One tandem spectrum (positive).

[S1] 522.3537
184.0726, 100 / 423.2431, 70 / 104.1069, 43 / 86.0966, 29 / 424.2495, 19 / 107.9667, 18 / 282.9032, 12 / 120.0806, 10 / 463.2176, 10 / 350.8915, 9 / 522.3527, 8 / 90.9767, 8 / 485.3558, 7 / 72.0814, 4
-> lysophosphatidylcholine; LPC 18:1; C26H52NO7P; [M+H]+. Observed at 13.0 min.
Peak assignments: m/z 522.3527 C26H53NO7P+ precursor | m/z 184.0726 C9H12O4+• | m/z 120.0806 C8H10N+ | m/z 104.1069 C5H14NO+ | m/z 86.0966 C5H12N+ | m/z 72.0814 C4H10N+

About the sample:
Sample origin: Nostoc punctiforme
Instrument: Q Exactive
Preparation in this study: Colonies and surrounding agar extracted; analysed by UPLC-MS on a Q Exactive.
Study design: Nostoc punctiforme wild type and a pks2 knockout mutant were grown on nitrogen-replete (BG11) and nitrogen-free (BG110) agar. Colonies and surrounding agar were extracted to compare metabolite profiles between mutant and wild type.
Extract: agar surrounding colonies
Genotype: pks2 knockout
Strain: ATCC 29133 (PCC 73102)
Project: Nostoc punctiforme ATCC 29133
Repository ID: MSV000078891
